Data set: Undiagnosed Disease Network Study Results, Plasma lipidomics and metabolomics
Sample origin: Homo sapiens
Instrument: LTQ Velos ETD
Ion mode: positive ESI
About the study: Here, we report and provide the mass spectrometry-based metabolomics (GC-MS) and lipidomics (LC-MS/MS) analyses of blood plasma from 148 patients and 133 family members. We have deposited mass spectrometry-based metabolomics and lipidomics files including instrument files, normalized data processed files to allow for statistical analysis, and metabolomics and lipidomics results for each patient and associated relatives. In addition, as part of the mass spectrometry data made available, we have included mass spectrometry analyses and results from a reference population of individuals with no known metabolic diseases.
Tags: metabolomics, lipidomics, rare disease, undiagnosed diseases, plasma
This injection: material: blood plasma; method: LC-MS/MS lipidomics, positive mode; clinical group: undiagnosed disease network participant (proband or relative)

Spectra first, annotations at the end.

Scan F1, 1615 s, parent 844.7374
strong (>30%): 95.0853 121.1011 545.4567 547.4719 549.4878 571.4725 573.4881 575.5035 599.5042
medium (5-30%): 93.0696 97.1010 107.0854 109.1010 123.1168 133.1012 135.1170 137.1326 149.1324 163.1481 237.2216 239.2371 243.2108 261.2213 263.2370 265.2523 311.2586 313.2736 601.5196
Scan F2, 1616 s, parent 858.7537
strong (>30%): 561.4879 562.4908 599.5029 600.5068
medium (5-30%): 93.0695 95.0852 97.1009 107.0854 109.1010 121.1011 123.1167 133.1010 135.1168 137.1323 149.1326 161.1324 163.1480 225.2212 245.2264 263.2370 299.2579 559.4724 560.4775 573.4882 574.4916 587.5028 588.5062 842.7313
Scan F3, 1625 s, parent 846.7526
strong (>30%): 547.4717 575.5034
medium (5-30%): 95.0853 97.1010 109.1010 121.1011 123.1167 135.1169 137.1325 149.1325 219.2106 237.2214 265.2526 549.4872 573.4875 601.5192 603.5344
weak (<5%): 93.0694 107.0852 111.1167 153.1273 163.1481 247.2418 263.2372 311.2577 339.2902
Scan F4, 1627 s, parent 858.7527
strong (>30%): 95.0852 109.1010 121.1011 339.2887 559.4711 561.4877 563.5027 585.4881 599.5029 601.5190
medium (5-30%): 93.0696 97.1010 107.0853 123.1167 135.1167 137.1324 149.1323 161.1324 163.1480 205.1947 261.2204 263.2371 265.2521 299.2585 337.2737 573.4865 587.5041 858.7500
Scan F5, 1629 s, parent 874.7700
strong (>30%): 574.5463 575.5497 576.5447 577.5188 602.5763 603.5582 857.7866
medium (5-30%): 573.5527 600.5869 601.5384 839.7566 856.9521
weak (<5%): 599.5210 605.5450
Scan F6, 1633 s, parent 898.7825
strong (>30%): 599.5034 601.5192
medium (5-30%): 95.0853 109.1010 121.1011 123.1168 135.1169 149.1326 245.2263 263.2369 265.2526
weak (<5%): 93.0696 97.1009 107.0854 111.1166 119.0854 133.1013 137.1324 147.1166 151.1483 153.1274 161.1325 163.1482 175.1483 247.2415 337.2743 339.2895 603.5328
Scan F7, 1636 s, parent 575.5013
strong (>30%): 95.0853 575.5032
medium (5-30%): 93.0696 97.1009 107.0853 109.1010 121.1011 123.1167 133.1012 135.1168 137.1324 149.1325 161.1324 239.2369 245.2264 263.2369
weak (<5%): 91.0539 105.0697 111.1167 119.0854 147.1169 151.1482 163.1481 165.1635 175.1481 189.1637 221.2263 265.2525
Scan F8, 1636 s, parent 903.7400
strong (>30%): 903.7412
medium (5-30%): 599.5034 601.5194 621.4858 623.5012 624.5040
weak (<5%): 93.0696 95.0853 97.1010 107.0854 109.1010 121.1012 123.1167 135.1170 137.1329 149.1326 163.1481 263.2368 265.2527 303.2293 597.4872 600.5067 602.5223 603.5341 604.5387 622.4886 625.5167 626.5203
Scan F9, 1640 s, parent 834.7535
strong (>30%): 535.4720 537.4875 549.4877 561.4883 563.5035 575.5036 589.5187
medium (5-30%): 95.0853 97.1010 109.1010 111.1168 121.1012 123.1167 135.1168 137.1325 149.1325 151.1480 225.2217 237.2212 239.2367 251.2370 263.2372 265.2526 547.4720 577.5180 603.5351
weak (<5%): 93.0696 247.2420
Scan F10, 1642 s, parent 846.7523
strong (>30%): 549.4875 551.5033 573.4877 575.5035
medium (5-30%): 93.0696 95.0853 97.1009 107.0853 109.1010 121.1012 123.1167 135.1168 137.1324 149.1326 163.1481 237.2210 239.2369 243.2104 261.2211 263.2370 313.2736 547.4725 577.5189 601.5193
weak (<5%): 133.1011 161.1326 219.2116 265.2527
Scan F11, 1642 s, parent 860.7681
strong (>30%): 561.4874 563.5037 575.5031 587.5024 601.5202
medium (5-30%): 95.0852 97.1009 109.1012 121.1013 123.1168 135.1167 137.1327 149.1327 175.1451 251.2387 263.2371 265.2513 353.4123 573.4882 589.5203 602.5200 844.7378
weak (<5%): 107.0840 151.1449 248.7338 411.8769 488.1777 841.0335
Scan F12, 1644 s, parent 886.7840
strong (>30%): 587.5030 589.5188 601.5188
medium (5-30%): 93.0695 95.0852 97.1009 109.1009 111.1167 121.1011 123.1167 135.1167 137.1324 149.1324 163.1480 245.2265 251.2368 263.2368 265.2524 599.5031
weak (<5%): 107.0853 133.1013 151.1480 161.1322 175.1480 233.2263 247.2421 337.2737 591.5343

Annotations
F1 (844.7374): Lipid: TG 50:4 (C53H94O6, [M+NH4]+).
Peak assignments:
  m/z 601.5196 C39H69O4+
  m/z 599.5042 C39H67O4+
  m/z 575.5035 C37H67O4+
  m/z 573.4881 C37H65O4+
  m/z 571.4725 C37H63O4+
  m/z 549.4878 C35H65O4+
  m/z 547.4719 C35H63O4+
  m/z 545.4567 C35H61O4+
  m/z 313.2736 C19H37O3+
  m/z 311.2586 C19H35O3+
  m/z 265.2523 C18H33O+
  m/z 263.2370 C18H31O+
  m/z 261.2213 C18H29O+
  m/z 243.2108 C18H27+
  m/z 239.2371 C16H31O+
  m/z 237.2216 C16H29O+
  m/z 163.1481 C12H19+
  m/z 149.1324 C11H17+
  m/z 137.1326 C10H17+
  m/z 135.1170 C10H15+
  m/z 133.1012 C10H13+
  m/z 123.1168 C9H15+
  m/z 121.1011 C9H13+
  m/z 109.1010 C8H13+
  m/z 107.0854 C8H11+
  m/z 97.1010 C7H13+
  m/z 95.0853 C7H11+
  m/z 93.0696 C7H9+
F2 (858.7537): [M+NH4]+ of TG 51:4, C54H96O6 (rule-based lipid annotation).
Peak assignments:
  m/z 599.5029 C39H67O4+
  m/z 587.5028 C38H67O4+
  m/z 573.4882 C37H65O4+
  m/z 561.4879 C36H65O4+
  m/z 559.4724 C36H63O4+
  m/z 299.2579 C18H35O3+
  m/z 263.2370 C18H31O+
  m/z 245.2264 C18H29+
  m/z 225.2212 C15H29O+
  m/z 163.1480 C12H19+
  m/z 161.1324 C12H17+
  m/z 149.1326 C11H17+
  m/z 137.1323 C10H17+
  m/z 135.1168 C10H15+
  m/z 133.1010 C10H13+
  m/z 123.1167 C9H15+
  m/z 121.1011 C9H13+
  m/z 109.1010 C8H13+
  m/z 107.0854 C8H11+
  m/z 97.1009 C7H13+
  m/z 95.0852 C7H11+
  m/z 93.0695 C7H9+
F3 (846.7526): Level 3: TG 50:3 | C53H96O6 | [M+NH4]+.
Peak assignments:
  m/z 603.5344 C39H71O4+
  m/z 601.5192 C39H69O4+
  m/z 575.5034 C37H67O4+
  m/z 573.4875 C37H65O4+
  m/z 549.4872 C35H65O4+
  m/z 547.4717 C35H63O4+
  m/z 311.2577 C19H35O3+
  m/z 265.2526 C18H33O+
  m/z 237.2214 C16H29O+
  m/z 219.2106 C16H27+
  m/z 149.1325 C11H17+
  m/z 137.1325 C10H17+
  m/z 135.1169 C10H15+
  m/z 123.1167 C9H15+
  m/z 121.1011 C9H13+
  m/z 111.1167 C8H15+
  m/z 109.1010 C8H13+
  m/z 97.1010 C7H13+
  m/z 95.0853 C7H11+
F4 (858.7527): triacylglycerol; TG 51:4; C54H96O6; [M+NH4]+. Only the total of carbons and double bonds is known.
Peak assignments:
  m/z 858.7500 C54H100NO6+ precursor
  m/z 601.5190 C39H69O4+
  m/z 599.5029 C39H67O4+
  m/z 587.5041 C38H67O4+
  m/z 585.4881 C38H65O4+
  m/z 573.4865 C37H65O4+
  m/z 563.5027 C36H67O4+
  m/z 561.4877 C36H65O4+
  m/z 559.4711 C36H63O4+
  m/z 339.2887 C21H39O3+
  m/z 337.2737 C21H37O3+
  m/z 299.2585 C18H35O3+
  m/z 265.2521 C18H33O+
  m/z 263.2371 C18H31O+
  m/z 261.2204 C18H29O+
  m/z 205.1947 C15H25+
  m/z 163.1480 C12H19+
  m/z 161.1324 C12H17+
  m/z 149.1323 C11H17+
  m/z 137.1324 C10H17+
  m/z 135.1167 C10H15+
  m/z 123.1167 C9H15+
  m/z 121.1011 C9H13+
  m/z 109.1010 C8H13+
  m/z 107.0853 C8H11+
  m/z 97.1010 C7H13+
  m/z 95.0852 C7H11+
  m/z 93.0696 C7H9+
F5 (874.7700): No annotation.
F6 (898.7825): triacylglycerol; TG 54:5; C57H100O6; [M+NH4]+. Only the total of carbons and double bonds is known.
Peak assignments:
  m/z 601.5192 C39H69O4+
  m/z 599.5034 C39H67O4+
  m/z 339.2895 C21H39O3+
  m/z 337.2743 C21H37O3+
  m/z 265.2526 C18H33O+
  m/z 263.2369 C18H31O+
  m/z 245.2263 C18H29+
  m/z 149.1326 C11H17+
  m/z 137.1324 C10H17+
  m/z 135.1169 C10H15+
  m/z 123.1168 C9H15+
  m/z 121.1011 C9H13+
  m/z 109.1010 C8H13+
  m/z 97.1009 C7H13+
  m/z 95.0853 C7H11+
  m/z 93.0696 C7H9+
F7 (575.5013): The ion is C37H67O4+. Likely class: Glycerolipids.
Peak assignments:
  m/z 575.5032 C37H67O4+ precursor
  m/z 265.2525 C18H33O+
  m/z 263.2369 C18H31O+
  m/z 245.2264 C18H29+
  m/z 239.2369 C16H31O+
  m/z 221.2263 C16H29+
  m/z 189.1637 C14H21+
  m/z 175.1481 C13H19+
  m/z 165.1635 C12H21+
  m/z 163.1481 C12H19+
  m/z 161.1324 C12H17+
  m/z 151.1482 C11H19+
  m/z 149.1325 C11H17+
  m/z 147.1169 C11H15+
  m/z 137.1324 C10H17+
  m/z 135.1168 C10H15+
  m/z 133.1012 C10H13+
  m/z 123.1167 C9H15+
  m/z 121.1011 C9H13+
  m/z 119.0854 C9H11+
  m/z 111.1167 C8H15+
  m/z 109.1010 C8H13+
  m/z 107.0853 C8H11+
  m/z 105.0697 C8H9+
  m/z 97.1009 C7H13+
  m/z 95.0853 C7H11+
  m/z 93.0696 C7H9+
  m/z 91.0539 C7H7+
F8 (903.7400): Ion C57H100NaO6+, likely [M+Na]+ of C57H100O6; structure open. Likely class: Glycerolipids.
Peak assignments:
  m/z 903.7412 C57H100NaO6+ precursor
  m/z 603.5341 C39H71O4+
  m/z 601.5194 C39H69O4+
  m/z 599.5034 C39H67O4+
  m/z 303.2293 C18H32NaO2+
  m/z 265.2527 C18H33O+
  m/z 263.2368 C18H31O+
  m/z 149.1326 C11H17+
  m/z 135.1170 C10H15+
  m/z 123.1167 C9H15+
  m/z 121.1012 C9H13+
  m/z 109.1010 C8H13+
  m/z 97.1010 C7H13+
  m/z 95.0853 C7H11+
F9 (834.7535): Level 3: TG 49:2 | C52H96O6 | [M+NH4]+.
Peak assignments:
  m/z 603.5351 C39H71O4+
  m/z 589.5187 C38H69O4+
  m/z 577.5180 C37H69O4+
  m/z 575.5036 C37H67O4+
  m/z 563.5035 C36H67O4+
  m/z 561.4883 C36H65O4+
  m/z 549.4877 C35H65O4+
  m/z 547.4720 C35H63O4+
  m/z 537.4875 C34H65O4+
  m/z 535.4720 C34H63O4+
  m/z 265.2526 C18H33O+
  m/z 263.2372 C18H31O+
  m/z 251.2370 C17H31O+
  m/z 247.2420 C18H31+
  m/z 239.2367 C16H31O+
  m/z 237.2212 C16H29O+
  m/z 225.2217 C15H29O+
  m/z 151.1480 C11H19+
  m/z 149.1325 C11H17+
  m/z 137.1325 C10H17+
  m/z 135.1168 C10H15+
  m/z 123.1167 C9H15+
  m/z 121.1012 C9H13+
  m/z 111.1168 C8H15+
  m/z 109.1010 C8H13+
  m/z 97.1010 C7H13+
  m/z 95.0853 C7H11+
  m/z 93.0696 C7H9+
F10 (846.7523): Level 3: TG 50:3 | C53H96O6 | [M+NH4]+.
Peak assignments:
  m/z 601.5193 C39H69O4+
  m/z 577.5189 C37H69O4+
  m/z 575.5035 C37H67O4+
  m/z 573.4877 C37H65O4+
  m/z 551.5033 C35H67O4+
  m/z 549.4875 C35H65O4+
  m/z 547.4725 C35H63O4+
  m/z 313.2736 C19H37O3+
  m/z 265.2527 C18H33O+
  m/z 263.2370 C18H31O+
  m/z 261.2211 C18H29O+
  m/z 243.2104 C18H27+
  m/z 239.2369 C16H31O+
  m/z 237.2210 C16H29O+
  m/z 163.1481 C12H19+
  m/z 161.1326 C12H17+
  m/z 149.1326 C11H17+
  m/z 137.1324 C10H17+
  m/z 135.1168 C10H15+
  m/z 133.1011 C10H13+
  m/z 123.1167 C9H15+
  m/z 121.1012 C9H13+
  m/z 109.1010 C8H13+
  m/z 107.0853 C8H11+
  m/z 97.1009 C7H13+
  m/z 95.0853 C7H11+
  m/z 93.0696 C7H9+
F11 (860.7681): Lipid: TG 51:3 (C54H98O6, [M+NH4]+).
Peak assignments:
  m/z 844.7378 C53H98NO6+
  m/z 601.5202 C39H69O4+
  m/z 589.5203 C38H69O4+
  m/z 587.5024 C38H67O4+
  m/z 575.5031 C37H67O4+
  m/z 573.4882 C37H65O4+
  m/z 563.5037 C36H67O4+
  m/z 561.4874 C36H65O4+
  m/z 263.2371 C18H31O+
  m/z 149.1327 C11H17+
  m/z 137.1327 C10H17+
  m/z 135.1167 C10H15+
  m/z 123.1168 C9H15+
  m/z 121.1013 C9H13+
  m/z 109.1012 C8H13+
  m/z 97.1009 C7H13+
  m/z 95.0852 C7H11+
F12 (886.7840): [M+NH4]+ of TG 53:4, C56H100O6 (rule-based lipid annotation).
Peak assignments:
  m/z 601.5188 C39H69O4+
  m/z 599.5031 C39H67O4+
  m/z 591.5343 C38H71O4+
  m/z 589.5188 C38H69O4+
  m/z 587.5030 C38H67O4+
  m/z 265.2524 C18H33O+
  m/z 263.2368 C18H31O+
  m/z 251.2368 C17H31O+
  m/z 245.2265 C18H29+
  m/z 163.1480 C12H19+
  m/z 151.1480 C11H19+
  m/z 149.1324 C11H17+
  m/z 137.1324 C10H17+
  m/z 135.1167 C10H15+
  m/z 123.1167 C9H15+
  m/z 121.1011 C9H13+
  m/z 111.1167 C8H15+
  m/z 109.1009 C8H13+
  m/z 107.0853 C8H11+
  m/z 97.1009 C7H13+
  m/z 95.0852 C7H11+
  m/z 93.0695 C7H9+
